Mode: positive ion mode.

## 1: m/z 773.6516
**top (over 60%)** 184.073
**high (25 to 60%)** 385.275 [C25H37O3+]
**mid (5 to 25%)** 133.085	386.276	390.279	771.490	629.492 [C36H70O6P+]	476.372	769.679	576.349
**low (up to 5%)** 89.058	770.546
Result: sphingomyelin; SM 39:1;O2; C44H89N2O6P; [M+H]+. Only the total of carbons and double bonds is known. Retention time: 500 s.

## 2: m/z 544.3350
**top (over 60%)** 184.074
**high (25 to 60%)** 146.981	104.107 [C5H14NO+]	339.290 [C21H39O3+]
**mid (5 to 25%)** 485.263	541.843	86.096 [C5H12N+]	544.337 [C26H52NNaO7P+ precursor]	95.088	486.267	124.999	340.290	487.273
**low (up to 5%)** 541.346	97.104	125.096	185.074	64.978	149.133	247.087	121.108	528.348
Result: Composition C26H52NNaO7P+; not identified further. (p = 0.95). Retention time: 393 s.

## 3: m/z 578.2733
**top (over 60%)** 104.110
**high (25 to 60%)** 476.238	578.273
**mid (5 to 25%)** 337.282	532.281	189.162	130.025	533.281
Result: No annotation. Retention time: 364 s.

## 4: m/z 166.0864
**top (over 60%)** 103.055 [C8H7+ loss of CH5NO2]
**high (25 to 60%)** 120.081 [C8H10N+ phenylalanine immonium]	77.039 [C6H5+ phenyl]
**mid (5 to 25%)** 91.055 [C7H7+ benzyl/tropylium]	105.045	104.058	79.055 [C6H7+ from *c1ccccc1]	93.072
**low (up to 5%)** 95.049	84.960	102.047	121.084	118.067	119.073	81.035	78.041	92.059	80.057
Result: Phenylalanine, C9H11NO2, [M+H]+, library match (level 2). SMILES C(c1ccccc1)C(N)C(=O)O Isomers are not excluded. Retention time: 30 s.

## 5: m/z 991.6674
**top (over 60%)** 496.339
**high (25 to 60%)** 184.074	991.675 [C48H101N2O14P2+ precursor]	497.342
**mid (5 to 25%)** 104.108 [C5H14NO+]	518.327	498.338
**low (up to 5%)** 185.074	478.337	519.322	588.114
Result: Composition C48H101N2O14P2+; not identified further. (p = 0.98). Retention time: 381 s.

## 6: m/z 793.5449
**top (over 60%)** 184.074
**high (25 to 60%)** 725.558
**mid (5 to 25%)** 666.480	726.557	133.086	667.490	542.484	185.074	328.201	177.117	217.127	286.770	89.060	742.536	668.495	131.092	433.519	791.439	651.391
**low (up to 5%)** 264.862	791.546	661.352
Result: Unknown. Retention time: 516 s.

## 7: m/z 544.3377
**top (over 60%)** 184.074
**high (25 to 60%)** 104.107 [C5H14NO+]
**mid (5 to 25%)** 544.339 [C28H51NO7P+ precursor]	86.097 [C5H12N+]	125.001 [C2H6O4P+]	483.248	185.077
**low (up to 5%)** 526.330	105.111	258.111	484.252	166.064	146.982	527.331
Result: Fragments are those of a lysophosphatidylcholine. Mass fits LPC 20:4, C28H50NO7P, as [M+H]+. Retention time: 378 s.

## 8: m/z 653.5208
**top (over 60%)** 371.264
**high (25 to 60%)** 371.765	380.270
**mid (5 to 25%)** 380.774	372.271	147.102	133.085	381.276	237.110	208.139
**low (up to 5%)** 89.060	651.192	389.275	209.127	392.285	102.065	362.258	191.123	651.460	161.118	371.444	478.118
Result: No confident match or formula. Retention time: 510 s.

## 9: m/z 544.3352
**top (over 60%)** 485.265 [C23H43NaO7P+ loss of C3H9N]
**high (25 to 60%)** 104.108 [C5H14NO+]	486.267
**mid (5 to 25%)** 146.983 [C2H5NaO4P+]	339.289	544.338 [C26H52NNaO7P+ precursor]	86.097 [C5H12N+]	184.074	541.350
**low (up to 5%)** 541.848	105.111	487.272	542.355	340.295	504.346	441.238 [C21H39NaO6P+]	505.352	109.100	83.086 [C6H11+]	475.215	372.187	111.117
Result: Level 3: C26H52NO7P | [M+Na]+ | LPC 18:1 or isomer. The chain is known only by its carbons and double bonds. Retention time: 399 s.

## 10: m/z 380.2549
**top (over 60%)** 264.269
**high (25 to 60%)** 82.065 [C5H8N+]
**mid (5 to 25%)** 265.273	96.082	93.072	262.252	135.116	91.056
**low (up to 5%)** 169.014	94.069	107.087	208.974	311.956	272.127
Result: SPBP 18:1;O2, C18H38NO5P, [M+H]+ (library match). Only the carbons, unsaturation and extra oxygens of the chain are known. Retention time: 350 s.

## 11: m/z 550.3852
**top (over 60%)** 184.074
**high (25 to 60%)** 104.107 [C5H14NO+]
**mid (5 to 25%)** 550.387 [C28H57NO7P+ precursor]	185.078	86.096 [C5H12N+]
**low (up to 5%)** 71.075	135.116	258.110	125.000	367.318	532.378
Result: Lipid: LPC 20:1 (C28H56NO7P, [M+H]+). Retention time: 432 s.

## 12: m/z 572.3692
**top (over 60%)** 184.074
**mid (5 to 25%)** 572.370 [C30H55NO7P+ precursor]	104.107 [C5H14NO+]	125.000 [C2H6O4P+]
**low (up to 5%)** 185.078	86.098	101.060	554.354	71.072	163.017	570.300	184.038	378.391	277.102	363.206	399.120
Result: LPC 22:4, C30H54NO7P, [M+H]+; lysophosphatidylcholine by its class-specific fragments. Retention time: 404 s.

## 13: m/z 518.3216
**top (over 60%)** 184.074
**high (25 to 60%)** 104.108 [C5H14NO+]
**mid (5 to 25%)** 518.319	86.099	105.112	185.076	124.998
**low (up to 5%)** 457.235	373.210	71.073	81.066	405.039	174.955
Result: LPC 18:3, C26H48NO7P, [M+H]+; lysophosphatidylcholine by its class-specific fragments. Double-bond position and branching are not determined. Retention time: 362 s.

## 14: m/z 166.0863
**top (over 60%)** 103.055 [C8H7+ loss of CH5NO2]
**high (25 to 60%)** 120.081 [C8H10N+ phenylalanine immonium]	77.039 [C6H5+ phenyl]
**mid (5 to 25%)** 91.055 [C7H7+ benzyl/tropylium]	104.058	79.055 [C6H7+ from *c1ccccc1]	105.045	93.070 [C7H9+ from *Cc1ccccc1]	121.085
**low (up to 5%)** 84.960	102.048	95.051	118.066 [C8H8N+ loss of CH4O2]	119.073	81.033	65.039	78.042	92.058	107.050
Result: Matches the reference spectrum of Phenylalanine. Formula C9H11NO2, ion [M+H]+, structure c1ccc(CC(N)C(=O)O)cc1. Retention time: 33 s.

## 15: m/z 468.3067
**top (over 60%)** 184.074
**mid (5 to 25%)** 86.098	185.077	125.000 [C2H6O4P+]
**low (up to 5%)** 285.245 [C17H33O3+]	98.983	302.761	104.105	377.875
Result: Composition C22H47NO7P+; not identified further. Likely class: Glycerophospholipids. (p = 1.00). Retention time: 346 s.

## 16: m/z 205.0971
**top (over 60%)** 118.066 [C8H8N+ loss of C3H5NO2]
**high (25 to 60%)** 143.073 [C10H9N+•]	117.058 [C8H7N+•]	115.055 [C9H7+ loss of C2H6N2O2]	146.061 [C9H8NO+ loss of C2H5NO]
**mid (5 to 25%)** 91.055 [C7H7+]	130.066 [C9H8N+ loss of C2H5NO2]	142.066 [C10H8N+ loss of CH5NO2]	144.080	132.081 [C9H10N+ loss of C2H3NO2]	170.060 [C11H8NO+ loss of H2O + NH3]	119.070	116.060	159.092 [C10H11N2+ loss of CH2O2]
**low (up to 5%)** 103.054 [C8H7+]	127.056	128.054	133.082	147.065	131.071	155.061	140.050
Result: C11H13N2O2+; most likely C11H12N2O2 as [M+H]+. No structure assigned. (p = 0.86). Retention time: 58 s.
Candidates for C11H12N2O2 [M+H]+, with the chance of each: Tryptophan, NC(Cc1c[nH]c2ccccc12)C(=O)O, p=16%; not listed, p=84%

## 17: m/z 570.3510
**top (over 60%)** 184.074
**high (25 to 60%)** 104.108 [C5H14NO+]
**mid (5 to 25%)** 570.355 [C30H53NO7P+ precursor]	125.000 [C2H6O4P+]
**low (up to 5%)** 258.111 [C8H21NO6P+]	166.063 [C5H13NO3P+]	552.339	185.076	509.263	387.294	86.096	133.088	181.026	105.111	146.984	553.344
Result: Lipid: LPC 22:5 (C30H52NO7P, [M+H]+). Double-bond position and branching are not determined. Retention time: 394 s.

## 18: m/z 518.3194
**top (over 60%)** 146.982 [C2H5NaO4P+]	313.275 [C19H37O3+]	184.074
**high (25 to 60%)** 459.249 [C21H41NaO7P+ loss of C3H9N]	104.107 [C5H14NO+]
**mid (5 to 25%)** 314.279	518.320 [C24H50NNaO7P+ precursor]	86.097 [C5H12N+]	460.251	95.086 [C7H11+]	240.099
**low (up to 5%)** 315.280	147.984	257.247	502.332	335.256	185.080	123.117 [C9H15+]	85.101 [C6H13+]	478.259	81.070 [C6H9+]	125.002
Result: [M+Na]+ of C24H50NO7P. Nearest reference: LPC 16:0; the fit is partial. The spectrum gives chain length, not branching or attachment site. Retention time: 381 s.

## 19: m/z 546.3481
**top (over 60%)** 184.074
**high (25 to 60%)** 104.107 [C5H14NO+]
**mid (5 to 25%)** 487.286	86.098	488.286
**low (up to 5%)** 341.310	367.317
Result: Composition C26H54NNaO7P+; not identified further. (p = 1.00). Retention time: 432 s.

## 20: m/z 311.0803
**top (over 60%)** 156.077 [C6H10N3O2+]	108.045 [C6H6NO+]
**high (25 to 60%)** 92.050 [C6H6N+]	156.012 [C6H6NO2S+]
**mid (5 to 25%)** 154.062 [C6H8N3O2+]	173.059 [C9H7N3O+•]	157.080	141.054 [C7H9O3+]	245.106	155.069	218.024 [C6H8N3O4S+ loss of C6H7N]	311.081 [C12H15N4O4S+ precursor]	80.050	127.051 [C5H7N2O2+]
**low (up to 5%)** 230.082	109.048	157.012	125.059	99.055 [C4H7N2O+]	93.055	124.051 [C5H6N3O+]	89.072
Result: [M+H]+ of Sulfadimethoxine (C12H14N4O4S); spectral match. O=S(=O)(Nc1cc(OC)nc(OC)n1)c1ccc(N)cc1 Ambiguous: Sulfadoxine (COc1ncnc(NS(=O)(=O)c2ccc(N)cc2)c1OC) fits too. Retention time: 232 s.

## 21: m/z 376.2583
**top (over 60%)** 376.260 [C21H34N3O3+ precursor]
**high (25 to 60%)** 292.202 [C16H26N3O2+ loss of C5H8O]	302.187 [C17H24N3O2+ loss of C4H10O]	209.129 [C11H17N2O2+]
**mid (5 to 25%)** 293.186 [C16H25N2O3+ loss of C5H9N]	275.176 [C16H23N2O2+]	218.131 [C14H18O2+•]	208.145 [C11H18N3O+]	303.191	125.071 [C6H9N2O+]	126.055 [C6H8NO2+]
**low (up to 5%)** 294.190	219.113 [C12H15N2O2+]	210.132	276.186	358.251 [C21H32N3O2+ loss of H2O]	274.193 [C16H24N3O+]	343.225	260.152	191.121	124.088	127.058
Result: Composition C21H34N3O3+; not identified further. (p = 0.94). Retention time: 334 s.

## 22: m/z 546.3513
**top (over 60%)** 487.280 [C23H45NaO7P+ loss of C3H9N]
**high (25 to 60%)** 104.108 [C5H14NO+]	488.283
**mid (5 to 25%)** 146.982 [C2H5NaO4P+]	341.305 [C21H41O3+]	546.352 [C26H54NNaO7P+ precursor]	86.097 [C5H12N+]
**low (up to 5%)** 489.286	342.309	105.111	506.357	184.074	240.098	162.948	443.253	477.230	465.232
Result: C26H54NO7P, seen as [M+Na]+: LPC 18:0. Retention time: 425 s.

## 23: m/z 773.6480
**top (over 60%)** 184.074
**high (25 to 60%)** 385.272
**mid (5 to 25%)** 390.281	133.085	727.482	185.077	107.083	147.099	195.110	89.060	386.275	771.521	186.076	95.087	145.121	221.146	633.523 [C36H74O6P+]	391.285	103.074	292.300 [C20H38N+]	301.181 [C19H25O3+]	770.511
Result: SM 39:1;O2, C44H89N2O6P, [M+H]+; sphingomyelin by its class-specific fragments. Sum composition; the individual chains are not resolved. Retention time: 515 s.

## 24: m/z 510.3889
**top (over 60%)** 104.107 [C5H14NO+]
**high (25 to 60%)** 510.392 [C26H57NO6P+ precursor]
**mid (5 to 25%)** 184.072	508.380	125.002	185.072	181.025	223.104
Result: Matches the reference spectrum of LPC O-18:0: C26H56NO6P, ion [M+H]+. Retention time: 435 s.

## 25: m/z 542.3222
**top (over 60%)** 184.074
**high (25 to 60%)** 104.107 [C5H14NO+]
**mid (5 to 25%)** 542.324 [C28H49NO7P+ precursor]	86.097 [C5H12N+]	185.078	125.000 [C2H6O4P+]
**low (up to 5%)** 524.313	258.112	105.111	166.063	186.081	525.315
Result: LPC 20:5, C28H48NO7P, [M+H]+; lysophosphatidylcholine by its class-specific fragments. Retention time: 360 s.

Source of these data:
Organism or sample type: Homo sapiens
MS platform: maXis
Material: blood serum
Clinical group: inflammatory bowel disease
Title: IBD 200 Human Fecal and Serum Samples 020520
Tags: human, fecal, IBD
Repository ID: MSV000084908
